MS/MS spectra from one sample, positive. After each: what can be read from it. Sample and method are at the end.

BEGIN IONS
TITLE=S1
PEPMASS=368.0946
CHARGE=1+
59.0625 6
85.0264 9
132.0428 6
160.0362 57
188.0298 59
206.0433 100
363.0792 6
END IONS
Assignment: Ion C16H18NO9+, likely [M+H]+ of C16H17NO9; structure open.
Chance of each structure for C16H17NO9 [M+H]+: 0.15 Xanthurenate-8-O-glucoside, O=C(O)c1cc(O)c2cccc(OC3OC(CO)C(O)C(O)C3O)c2n1 | 0.85 other
Peak formulas, by exact mass: 206.0433 = C10H8NO4+ | 132.0428 = C8H6NO+ | 85.0264 = C4H5O2+

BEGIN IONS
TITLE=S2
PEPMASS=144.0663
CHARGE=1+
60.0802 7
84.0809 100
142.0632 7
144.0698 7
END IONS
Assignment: The ion is C6H10NO3+. Possibly formed in the source.
Peak formulas, by exact mass: 60.0802 = C3H10N+ (C3O3 lost)

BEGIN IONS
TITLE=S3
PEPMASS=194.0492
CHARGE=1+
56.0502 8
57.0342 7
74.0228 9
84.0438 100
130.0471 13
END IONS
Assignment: Ion C6H12NO4S+, likely [M+H]+ of C6H11NO4S; structure open.
Peak formulas, by exact mass: 84.0438 = C4H6NO+ | 74.0228 = C2H4NO2+ | 57.0342 = C3H5O+ | 56.0502 = C3H6N+

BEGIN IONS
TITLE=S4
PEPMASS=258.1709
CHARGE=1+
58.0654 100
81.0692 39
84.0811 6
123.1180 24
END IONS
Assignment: Ion C13H24NO4+, likely [M+H]+ of C13H23NO4; structure open.
Chance of each structure for C13H23NO4 [M+H]+: 0.39 4-oxo-4-(2,2,6,6-tetramethylpiperidin-4-yl)oxybutanoic acid, CC1(C)CC(OC(=O)CCC(=O)O)CC(C)(C)N1 | 0.07 COC(=O)CC(=O)OC1CC(C)(C)NC(C)(C)C1 | 0.54 other
Peak formulas, by exact mass: 123.1180 = C9H15+ | 84.0811 = C5H10N+ | 81.0692 = C6H9+ | 58.0654 = C3H8N+

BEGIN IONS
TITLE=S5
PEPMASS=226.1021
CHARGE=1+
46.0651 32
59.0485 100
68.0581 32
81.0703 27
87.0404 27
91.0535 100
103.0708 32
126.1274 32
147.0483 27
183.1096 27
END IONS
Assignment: The ion is C9H17NNaO4+. Another ion of the same compound would help confirm this.
Peak formulas, by exact mass: 81.0703 = C6H9+ | 59.0485 = C3H7O+ | 46.0651 = C2H8N+

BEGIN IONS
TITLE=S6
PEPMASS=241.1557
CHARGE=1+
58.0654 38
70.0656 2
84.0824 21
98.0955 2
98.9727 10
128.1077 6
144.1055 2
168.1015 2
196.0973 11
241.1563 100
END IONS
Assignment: The ion is C12H21N2O3+.
Chance of each structure: 0.30 N,N-dimethyl-prolyl-proline, C[N+]1(C)CCCC1C(=O)N1CCCC1C(=O)O as [M]+ | 0.03 CN(C)CCC=CC(=O)N1CCCC1C(=O)O as [M+H]+ (in silico) | 0.67 other
Peak formulas, by exact mass: 241.1563 = C12H21N2O3+ (precursor) | 196.0973 = C10H14NO3+ (C2H7N lost) | 168.1015 = C9H14NO2+ (C3H7NO lost) | 128.1077 = C7H14NO+ | 98.0955 = C6H12N+ | 84.0824 = C5H10N+ | 70.0656 = C4H8N+ | 58.0654 = C3H8N+

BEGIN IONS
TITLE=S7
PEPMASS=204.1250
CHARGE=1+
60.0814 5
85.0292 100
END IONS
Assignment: The ion is C9H18NO4+.
Peak formulas, by exact mass: 85.0292 = C4H5O2+ | 60.0814 = C3H10N+

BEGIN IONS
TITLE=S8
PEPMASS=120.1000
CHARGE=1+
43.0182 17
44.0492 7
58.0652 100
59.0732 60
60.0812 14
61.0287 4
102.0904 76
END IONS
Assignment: The ion is C5H14NO2+.
Chance of each structure for C5H13NO2 [M+H]+: 0.18 1-hydroxy-2-(trimethylazaniumyl)ethanolate, C[N+](C)(C)CC([O-])O | 0.82 other
Peak formulas, by exact mass: 102.0904 = C5H12NO+ (H2O lost) | 61.0287 = C2H5O2+ (C3H9N lost) | 60.0812 = C3H10N+ (C2H4O2 lost) | 58.0652 = C3H8N+ (C2H6O2 lost) | 44.0492 = C2H6N+ (C3H8O2 lost) | 43.0182 = C2H3O+ (C3H11NO lost)

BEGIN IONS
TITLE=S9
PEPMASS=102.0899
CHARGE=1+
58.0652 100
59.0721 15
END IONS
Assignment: Best structure, with high confidence: Glycine betaine aldehyde, C[N+](C)(C)CC=O (C5H12NO, [M]+).
Chance of each structure for C5H12NO [M]+: 0.94 Glycine betaine aldehyde, C[N+](C)(C)CC=O | 0.06 other
Peak formulas, by exact mass: 58.0652 = C3H8N+ dimethyliminium

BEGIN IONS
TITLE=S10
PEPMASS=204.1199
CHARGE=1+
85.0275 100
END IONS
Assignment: The ion is C9H18NO4+.
Peak formulas, by exact mass: 85.0275 = C4H5O2+

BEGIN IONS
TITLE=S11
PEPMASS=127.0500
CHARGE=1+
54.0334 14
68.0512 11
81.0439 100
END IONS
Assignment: The ion is C5H7N2O2+.
Peak formulas, by exact mass: 81.0439 = C4H5N2+ (CH2O2 lost) | 68.0512 = C4H6N+ (CHNO2 lost) | 54.0334 = C3H4N+ (C2H3NO2 lost)

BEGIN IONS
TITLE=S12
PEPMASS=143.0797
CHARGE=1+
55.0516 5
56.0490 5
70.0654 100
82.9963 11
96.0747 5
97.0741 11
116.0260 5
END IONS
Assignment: The ion is C6H11N2O2+.
Peak formulas, by exact mass: 97.0741 = C5H9N2+ (CH2O2 lost) | 70.0654 = C4H8N+ (C2H3NO2 lost) | 56.0490 = C3H6N+ (C3H5NO2 lost)

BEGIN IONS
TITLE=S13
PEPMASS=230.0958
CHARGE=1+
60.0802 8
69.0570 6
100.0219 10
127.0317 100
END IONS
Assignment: The ion is C9H16N3O2S+. Likely class: Carboxylic acids and derivatives.
Peak formulas, by exact mass: 127.0317 = C5H7N2S+ | 100.0219 = C4H6NS+ | 60.0802 = C3H10N+

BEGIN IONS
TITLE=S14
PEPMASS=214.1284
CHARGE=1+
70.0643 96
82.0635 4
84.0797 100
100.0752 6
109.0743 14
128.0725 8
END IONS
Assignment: Ion C8H16N5O2+, likely [M+H]+ of C8H15N5O2; structure open.
Peak formulas, by exact mass: 109.0743 = C6H9N2+ | 100.0752 = C5H10NO+ | 84.0797 = C5H10N+ | 82.0635 = C5H8N+ | 70.0643 = C4H8N+

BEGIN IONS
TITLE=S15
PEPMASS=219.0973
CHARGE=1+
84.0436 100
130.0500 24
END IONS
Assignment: Ion C8H15N2O5+, likely [M+H]+ of C8H14N2O5; structure open.
Chance of each structure for C8H14N2O5 [M+H]+: 0.30 Alanine glutamate, CC(N)C(=O)NC(CCC(=O)O)C(=O)O | 0.13 CC(NC(=O)CCC(N)C(=O)O)C(=O)O | 0.06 N-lactoylglutamine, CC(O)C(=O)NC(CCC(N)=O)C(=O)O | 0.51 other
Peak formulas, by exact mass: 130.0500 = C5H8NO3+ (C3H7NO2 lost) | 84.0436 = C4H6NO+

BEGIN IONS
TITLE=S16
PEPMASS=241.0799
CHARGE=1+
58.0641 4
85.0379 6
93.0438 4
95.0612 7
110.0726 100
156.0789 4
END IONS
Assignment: Ion C8H14N2NaO5+, likely [M+Na]+ of C8H14N2O5; structure open. Another ion of the same compound would help confirm this.
Peak formulas, by exact mass: 95.0612 = C5H7N2+ | 58.0641 = C3H8N+

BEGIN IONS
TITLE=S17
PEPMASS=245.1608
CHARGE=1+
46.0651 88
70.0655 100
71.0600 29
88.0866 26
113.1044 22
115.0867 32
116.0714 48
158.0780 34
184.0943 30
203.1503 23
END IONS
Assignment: Ion C10H21N4O3+, likely [M+H]+ of C10H20N4O3; structure open.
Chance of each structure for C10H20N4O3 [M+H]+: 0.22 CC(=O)NC(CCCNC(=N)N(C)C)C(=O)O (in silico) | 0.78 other
Peak formulas, by exact mass: 203.1503 = C8H19N4O2+ (C2H2O lost) | 116.0714 = C5H10NO2+ | 115.0867 = C5H11N2O+ | 88.0866 = C3H10N3+ | 71.0600 = C3H7N2+ | 70.0655 = C4H8N+ | 46.0651 = C2H8N+

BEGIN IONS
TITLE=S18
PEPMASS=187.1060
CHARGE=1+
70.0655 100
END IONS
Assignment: The ion is C8H15N2O3+.
Peak formulas, by exact mass: 70.0655 = C4H8N+

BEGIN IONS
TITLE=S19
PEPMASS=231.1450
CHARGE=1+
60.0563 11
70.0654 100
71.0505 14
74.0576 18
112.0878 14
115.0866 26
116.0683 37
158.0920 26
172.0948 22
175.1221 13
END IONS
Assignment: Ion C9H19N4O3+, likely [M+H]+ of C9H18N4O3; structure open.
Peak formulas, by exact mass: 158.0920 = C6H12N3O2+ (C3H7NO lost) | 115.0866 = C5H11N2O+ | 112.0878 = C5H10N3+ | 71.0505 = C4H7O+ | 70.0654 = C4H8N+

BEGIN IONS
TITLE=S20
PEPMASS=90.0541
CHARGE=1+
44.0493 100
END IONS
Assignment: Ion C3H8NO2+, likely [M+H]+ of C3H7NO2; structure open.
Chance of each structure for C3H7NO2 [M+H]+: 0.48 Alanine, CC(N)C(=O)O | 0.10 Sarcosine, CNCC(=O)O | 0.05 beta-Alanine, NCCC(=O)O | 0.37 other
Peak formulas, by exact mass: 44.0493 = C2H6N+ (CH2O2 lost)

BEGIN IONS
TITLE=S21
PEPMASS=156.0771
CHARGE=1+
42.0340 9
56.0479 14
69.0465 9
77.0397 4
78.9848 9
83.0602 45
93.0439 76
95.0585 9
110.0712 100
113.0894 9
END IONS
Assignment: Best structure, with high confidence: histidine, NC(Cc1c[nH]cn1)C(=O)O (C6H9N3O2, [M+H]+). Likely class: Carboxylic acids and derivatives.
Chance of each structure for C6H9N3O2 [M+H]+: 0.91 histidine, NC(Cc1c[nH]cn1)C(=O)O | 0.09 other
Peak formulas, by exact mass: 110.0712 = C5H8N3+ histidine immonium | 95.0585 = C5H7N2+ (CH3NO2 lost) | 93.0439 = C5H5N2+ (CH5NO2 lost) | 83.0602 = C4H7N2+ (C2H3NO2 lost) | 69.0465 = C3H5N2+ (C3H5NO2 lost) | 56.0479 = C3H6N+ | 42.0340 = C2H4N+

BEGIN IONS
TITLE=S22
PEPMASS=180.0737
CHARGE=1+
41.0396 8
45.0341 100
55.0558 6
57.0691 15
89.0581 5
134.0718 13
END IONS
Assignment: The ion is C6H11N3NaO2+. Another ion of the same compound would help confirm this.
Peak formulas, by exact mass: 57.0691 = C4H9+ | 55.0558 = C4H7+ | 45.0341 = C2H5O+ | 41.0396 = C3H5+

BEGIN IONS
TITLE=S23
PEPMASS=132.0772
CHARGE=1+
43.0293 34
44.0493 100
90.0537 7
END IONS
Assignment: The ion is C4H10N3O2+.
Chance of each structure for C4H9N3O2 [M+H]+: 0.14 Creatine, CN(CC(=O)O)C(=N)N | 0.86 other
Peak formulas, by exact mass: 90.0537 = C3H8NO2+ (CH2N2 lost) | 44.0493 = C2H6N+ (C2H4N2O2 lost)

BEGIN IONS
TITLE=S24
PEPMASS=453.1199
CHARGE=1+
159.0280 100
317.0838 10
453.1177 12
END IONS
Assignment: Ion C16H22N4NaO10+, likely [M+Na]+ of C16H22N4O10; structure open.

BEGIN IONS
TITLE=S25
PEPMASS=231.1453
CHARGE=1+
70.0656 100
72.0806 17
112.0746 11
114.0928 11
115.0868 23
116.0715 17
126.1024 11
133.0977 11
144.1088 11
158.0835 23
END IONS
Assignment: Ion C9H19N4O3+, likely [M+H]+ of C9H18N4O3; structure open.
Peak formulas, by exact mass: 133.0977 = C5H13N2O2+ (C4H6N2O lost) | 126.1024 = C6H12N3+ | 116.0715 = C5H10NO2+ | 115.0868 = C5H11N2O+ | 114.0928 = C6H12NO+ | 112.0746 = C6H10NO+ | 72.0806 = C4H10N+ | 70.0656 = C4H8N+

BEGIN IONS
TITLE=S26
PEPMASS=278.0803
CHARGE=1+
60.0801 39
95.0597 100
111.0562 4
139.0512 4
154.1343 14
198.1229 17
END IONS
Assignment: Ion C9H16N3O5S+, likely [M]+ of C9H16N3O5S; structure open.
Chance of each structure: 0.15 C[N+](C)(C)C(Cc1cnc(S(=O)(=O)O)[nH]1)C(=O)[O-] as [M]+ | 0.09 C[N+](C)(C)C(Cc1cn(S(=O)(=O)O)cn1)C(=O)O as [M]+ (in silico) | 0.76 other
Peak formulas, by exact mass: 198.1229 = C9H16N3O2+ (SO3 lost) | 154.1343 = C8H16N3+ | 139.0512 = C6H7N2O2+ | 111.0562 = C5H7N2O+ | 95.0597 = C5H7N2+ | 60.0801 = C3H10N+

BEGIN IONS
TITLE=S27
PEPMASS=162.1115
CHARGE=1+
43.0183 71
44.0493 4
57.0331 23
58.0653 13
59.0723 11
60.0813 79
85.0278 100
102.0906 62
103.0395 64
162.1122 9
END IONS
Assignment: The ion is C7H16NO3+. Likely class: Organonitrogen compounds.
Peak formulas, by exact mass: 162.1122 = C7H16NO3+ (precursor) | 103.0395 = C4H7O3+ (C3H9N lost) | 102.0906 = C5H12NO+ (C2H4O2 lost) | 85.0278 = C4H5O2+ (C3H11NO lost) | 60.0813 = C3H10N+ | 58.0653 = C3H8N+ | 57.0331 = C3H5O+ | 44.0493 = C2H6N+ | 43.0183 = C2H3O+

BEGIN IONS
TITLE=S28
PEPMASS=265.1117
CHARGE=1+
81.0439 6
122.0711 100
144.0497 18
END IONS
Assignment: The ion is C12H17N4OS+.
Peak formulas, by exact mass: 122.0711 = C6H8N3+ | 81.0439 = C4H5N2+

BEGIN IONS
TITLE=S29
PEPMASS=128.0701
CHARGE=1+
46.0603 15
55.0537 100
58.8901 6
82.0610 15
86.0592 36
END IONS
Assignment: The ion is C6H10NO2+. Possibly formed in the source.
Peak formulas, by exact mass: 86.0592 = C4H8NO+ (C2H2O lost) | 55.0537 = C4H7+ (C2H3NO2 lost)

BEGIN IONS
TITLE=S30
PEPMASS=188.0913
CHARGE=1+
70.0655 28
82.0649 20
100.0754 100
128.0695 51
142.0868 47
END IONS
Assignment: Ion C8H14NO4+, likely [M+H]+ of C8H13NO4; structure open. Likely class: Carboxylic acids and derivatives.
Chance of each structure for C8H13NO4 [M+H]+: 0.46 1-(2-carboxyethyl)pyrrolidine-2-carboxylic acid, O=C(O)CCN1CCCC1C(=O)O | 0.54 other
Peak formulas, by exact mass: 142.0868 = C7H12NO2+ (CH2O2 lost) | 128.0695 = C6H10NO2+ (C2H4O2 lost) | 100.0754 = C5H10NO+ (C3H4O3 lost) | 82.0649 = C5H8N+ | 70.0655 = C4H8N+
